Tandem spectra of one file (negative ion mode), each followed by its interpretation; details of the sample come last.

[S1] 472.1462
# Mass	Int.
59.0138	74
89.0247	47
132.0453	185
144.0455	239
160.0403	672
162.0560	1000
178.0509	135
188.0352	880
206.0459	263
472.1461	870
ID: Fragment formulas: 206.0459 C10H8NO4-, 188.0352 C10H6NO3-, 162.0560 C9H8NO2-, 160.0403 C9H6NO2-. C20H26NO12-; most likely C20H27NO12 as [M-H]-. No structure assigned. Likely class: Fatty Acyls. Energy setting: 27.5.

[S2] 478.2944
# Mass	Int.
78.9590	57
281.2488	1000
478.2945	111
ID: Level 3: LPE 18:1 | C23H46NO7P | [M-H]-. Energy setting: 27.5.

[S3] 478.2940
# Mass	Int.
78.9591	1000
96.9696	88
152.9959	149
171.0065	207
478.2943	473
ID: C23H45NO7P-; most likely C23H46NO7P as [M-H]-. No structure assigned. Likely class: Glycerophospholipids. Energy setting: 27.5.
Candidates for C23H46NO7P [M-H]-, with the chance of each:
- GP-NAE 18:1, CCCCCCCCC=CCCCCCCCC(=O)NCCOP(=O)(O)OCC(O)CO, p=0.49
- CCCCCCCCC=CCCCCCCCC(=O)C(CN)OP(=O)(O)OCC(O)CO, p=0.08
- other, p=0.43

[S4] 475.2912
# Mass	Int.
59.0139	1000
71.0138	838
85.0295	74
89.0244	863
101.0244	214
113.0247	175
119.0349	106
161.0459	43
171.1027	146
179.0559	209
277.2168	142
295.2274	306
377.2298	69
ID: Fragment formulas: 89.0244 C3H5O3-, 71.0138 C3H3O2-, 59.0139 C2H3O2-. Best ion formula, uncertain: C24H43O9-. Energy setting: 27.5.

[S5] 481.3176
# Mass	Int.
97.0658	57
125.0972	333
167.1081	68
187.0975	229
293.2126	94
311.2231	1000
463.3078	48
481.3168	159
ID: Best formula C27H46O7 as [M-H]-; not identified further. Energy setting: 27.5.

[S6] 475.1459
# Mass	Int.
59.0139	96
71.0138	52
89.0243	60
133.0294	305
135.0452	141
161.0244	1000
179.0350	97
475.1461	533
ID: Assigned ions: 179.0350 C9H7O4-, 161.0244 C9H5O3-, 135.0452 C8H7O2-, 133.0294 C8H5O2-. Ion formula C20H27O13-; adduct and structure open. Likely class: Fatty Acyls. Energy setting: 27.5.

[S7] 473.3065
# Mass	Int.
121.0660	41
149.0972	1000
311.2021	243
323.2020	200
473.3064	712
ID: C32H41O3-; most likely C32H42O3 as [M-H]-. No structure assigned. Likely class: Benzene and substituted derivatives. Energy setting: 27.5.
Candidates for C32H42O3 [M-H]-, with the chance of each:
- CC(C)(C)c1ccc(O)c(Cc2cc(C(C)(C)C)cc(Cc3cc(C(C)(C)C)ccc3O)c2O)c1, p=0.39
- CC(C)(C)c1ccc(Cc2cc(C(C)(C)C)cc(Cc3ccc(C(C)(C)C)cc3O)c2O)c(O)c1, p=0.04
- other, p=0.57

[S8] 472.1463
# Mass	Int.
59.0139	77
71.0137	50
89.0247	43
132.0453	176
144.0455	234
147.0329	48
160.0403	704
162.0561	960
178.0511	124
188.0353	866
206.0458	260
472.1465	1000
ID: C20H26NO12-; most likely C20H27NO12 as [M-H]-. No structure assigned. Likely class: Fatty Acyls. Energy setting: 27.5.

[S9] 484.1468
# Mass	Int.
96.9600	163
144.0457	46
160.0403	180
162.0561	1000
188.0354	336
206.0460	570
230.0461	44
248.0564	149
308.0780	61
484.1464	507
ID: Fragments: 206.0460 C10H8NO4-, 162.0561 C9H8NO2-. C21H26NO12-; most likely C21H27NO12 as [M-H]-. No structure assigned. Energy setting: 27.5.

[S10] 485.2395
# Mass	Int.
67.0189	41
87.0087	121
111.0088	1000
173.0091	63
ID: C24H37O10-; most likely C24H38O10 as [M-H]-. No structure assigned. Likely class: Carboxylic acids and derivatives. Energy setting: 27.5.

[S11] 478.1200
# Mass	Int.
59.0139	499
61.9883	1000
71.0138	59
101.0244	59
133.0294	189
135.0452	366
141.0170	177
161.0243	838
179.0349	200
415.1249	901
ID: Formula only (level 4): ion C18H24NO14-; adduct uncertain. Energy setting: 27.5.

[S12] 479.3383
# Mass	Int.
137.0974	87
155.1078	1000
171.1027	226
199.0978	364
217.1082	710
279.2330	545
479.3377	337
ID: Ion formula C28H47O6-; adduct and structure open. Likely class: Fatty Acyls. Energy setting: 27.5.

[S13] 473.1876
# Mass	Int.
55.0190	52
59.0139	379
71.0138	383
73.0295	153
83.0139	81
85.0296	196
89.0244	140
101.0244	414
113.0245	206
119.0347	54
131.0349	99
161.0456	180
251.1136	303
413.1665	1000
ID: Peaks explained: 413.1665 C16H29O12-, 101.0244 C4H5O3-. C18H33O14-; most likely C16H30O12 as [M+CH3COO]-. No structure assigned. Energy setting: 27.5.

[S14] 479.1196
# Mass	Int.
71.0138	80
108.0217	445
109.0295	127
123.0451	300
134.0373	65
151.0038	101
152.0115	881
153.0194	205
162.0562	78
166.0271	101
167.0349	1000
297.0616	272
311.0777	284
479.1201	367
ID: Ion formula C22H23O12-; adduct and structure open. Likely class: Tannins. Energy setting: 27.5.

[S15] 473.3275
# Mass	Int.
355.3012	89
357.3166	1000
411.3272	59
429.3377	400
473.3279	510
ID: C29H45O5-; most likely C29H46O5 as [M-H]-. No structure assigned. Energy setting: 27.5.

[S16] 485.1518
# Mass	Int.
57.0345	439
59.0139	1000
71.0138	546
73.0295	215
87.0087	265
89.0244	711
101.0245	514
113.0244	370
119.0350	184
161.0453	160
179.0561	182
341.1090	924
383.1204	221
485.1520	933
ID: Ion formula C18H29O15-; adduct and structure open. Energy setting: 27.5.

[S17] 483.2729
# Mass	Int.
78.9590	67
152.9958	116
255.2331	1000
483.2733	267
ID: [M-H]- of LPG 16:0, C22H45O9P (rule-based lipid annotation). The spectrum gives chain length, not branching or attachment site. Energy setting: 27.5.

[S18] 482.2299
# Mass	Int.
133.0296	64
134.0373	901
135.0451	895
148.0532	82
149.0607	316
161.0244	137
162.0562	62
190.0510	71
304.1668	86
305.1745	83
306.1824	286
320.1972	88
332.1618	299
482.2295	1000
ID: Ion formula C26H32N3O6-; adduct and structure open. Energy setting: 27.5.

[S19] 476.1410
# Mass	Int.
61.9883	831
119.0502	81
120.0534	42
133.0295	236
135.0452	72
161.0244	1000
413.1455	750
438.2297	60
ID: Main product ions: 161.0244 C9H5O3-, 133.0295 C8H5O2-. Formula only (level 4): ion C19H26NO13-; adduct uncertain. Energy setting: 27.5.

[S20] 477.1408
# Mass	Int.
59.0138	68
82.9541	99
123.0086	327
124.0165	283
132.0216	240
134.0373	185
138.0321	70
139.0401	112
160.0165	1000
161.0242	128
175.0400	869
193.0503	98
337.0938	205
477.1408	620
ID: C23H25O11-; most likely C23H26O11 as [M-H]-. No structure assigned. Likely class: Organooxygen compounds. Energy setting: 27.5.

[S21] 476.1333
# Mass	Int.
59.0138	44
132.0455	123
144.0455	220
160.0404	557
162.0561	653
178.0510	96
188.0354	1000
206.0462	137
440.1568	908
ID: No annotation. Energy setting: 27.5.

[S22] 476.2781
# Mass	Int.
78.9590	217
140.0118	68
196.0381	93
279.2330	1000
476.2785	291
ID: Peaks explained: 279.2330 C18H31O2-, 196.0381 C5H11NO5P-, 140.0118 C2H7NO4P-, 78.9590 O3P-. Fragments are those of a lysophosphatidylethanolamine. Mass fits LPE 18:2, C23H44NO7P, as [M-H]-. Double-bond position and branching are not determined. Energy setting: 27.5.

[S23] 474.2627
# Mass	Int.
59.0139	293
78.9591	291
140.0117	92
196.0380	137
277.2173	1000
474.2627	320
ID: Lipid: LPE 18:3 (C23H42NO7P, [M-H]-). The chain is known only by its carbons and double bonds. Energy setting: 27.5.

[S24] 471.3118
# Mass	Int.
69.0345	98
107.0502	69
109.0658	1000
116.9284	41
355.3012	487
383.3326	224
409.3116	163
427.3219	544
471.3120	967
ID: C29H43O5-; most likely C29H44O5 as [M-H]-. No structure assigned. Energy setting: 27.5.

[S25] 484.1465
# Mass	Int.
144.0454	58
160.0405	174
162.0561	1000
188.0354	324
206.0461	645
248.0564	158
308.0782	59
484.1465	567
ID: C21H26NO12-; most likely C21H27NO12 as [M-H]-. No structure assigned. Energy setting: 27.5.

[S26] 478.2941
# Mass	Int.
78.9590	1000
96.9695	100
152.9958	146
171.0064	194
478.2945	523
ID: Fragments: 171.0064 C3H8O6P-, 152.9958 C3H6O5P-, 96.9695 H2O4P-, 78.9590 O3P-. C23H45NO7P-; most likely C23H46NO7P as [M-H]-. No structure assigned. Likely class: Glycerophospholipids. Energy setting: 27.5.
Candidates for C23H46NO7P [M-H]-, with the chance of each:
- GP-NAE 18:1, CCCCCCCCC=CCCCCCCCC(=O)NCCOP(=O)(O)OCC(O)CO, p=0.49
- CCCCCCCCC=CCCCCCCCC(=O)C(CN)OP(=O)(O)OCC(O)CO, p=0.08
- other, p=0.43

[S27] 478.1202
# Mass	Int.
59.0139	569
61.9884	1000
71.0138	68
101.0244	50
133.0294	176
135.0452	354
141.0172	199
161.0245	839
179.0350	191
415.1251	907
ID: Precursor ion composition C18H24NO14-; no structure assigned. Energy setting: 27.5.

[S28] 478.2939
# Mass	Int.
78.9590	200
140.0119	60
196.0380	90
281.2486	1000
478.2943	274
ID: Fragments: 281.2486 C18H33O2-, 78.9590 O3P-. Fragments are those of a lysophosphatidylethanolamine. Mass fits LPE 18:1, C23H46NO7P, as [M-H]-. Double-bond position and branching are not determined. Energy setting: 27.5.

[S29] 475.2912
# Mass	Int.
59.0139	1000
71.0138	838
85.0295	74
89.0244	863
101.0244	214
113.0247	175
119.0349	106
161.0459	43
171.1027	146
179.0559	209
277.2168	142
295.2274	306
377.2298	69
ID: Assigned ions: 89.0244 C3H5O3-, 59.0139 C2H3O2-. Best ion formula, uncertain: C24H43O9-. Energy setting: 27.5.

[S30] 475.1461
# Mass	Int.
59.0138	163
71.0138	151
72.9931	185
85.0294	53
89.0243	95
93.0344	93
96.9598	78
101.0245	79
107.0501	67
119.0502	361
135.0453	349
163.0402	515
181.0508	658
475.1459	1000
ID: Ion formula C20H27O13-; adduct and structure open. Energy setting: 27.5.

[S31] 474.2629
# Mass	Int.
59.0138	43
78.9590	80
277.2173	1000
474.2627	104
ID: lysophosphatidylethanolamine; LPE 18:3; C23H42NO7P; [M-H]-. The chain is known only by its carbons and double bonds. Energy setting: 27.5.

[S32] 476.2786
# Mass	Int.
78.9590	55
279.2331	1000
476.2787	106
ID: lysophosphatidylethanolamine; LPE 18:2; C23H44NO7P; [M-H]-. The chain is known only by its carbons and double bonds. Energy setting: 27.5.

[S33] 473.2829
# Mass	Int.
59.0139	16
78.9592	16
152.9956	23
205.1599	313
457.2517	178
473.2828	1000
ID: C28H42O4P-; most likely C28H43O4P as [M-H]-. No structure assigned. Energy setting: 27.5.
Candidates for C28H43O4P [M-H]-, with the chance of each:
- bis(2,4-ditert-butylphenyl) hydrogen phosphate, CC(C)(C)c1ccc(OP(=O)(O)Oc2ccc(C(C)(C)C)cc2C(C)(C)C)c(C(C)(C)C)c1, p=0.44
- bis(3,5-ditert-butyl-4-hydroxyphenyl)phosphinic acid, CC(C)(C)c1cc(P(=O)(O)c2cc(C(C)(C)C)c(O)c(C(C)(C)C)c2)cc(C(C)(C)C)c1O, p=0.11
- bis(3,5-ditert-butylphenyl) hydrogen phosphate, CC(C)(C)c1cc(OP(=O)(O)Oc2cc(C(C)(C)C)cc(C(C)(C)C)c2)cc(C(C)(C)C)c1, p=0.04
- other, p=0.41

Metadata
Organism listed for the study: Zea mays
MS platform: Q Exactive
Project: Reference metabolome of Zea mays, several tissues, redundant spectra removed
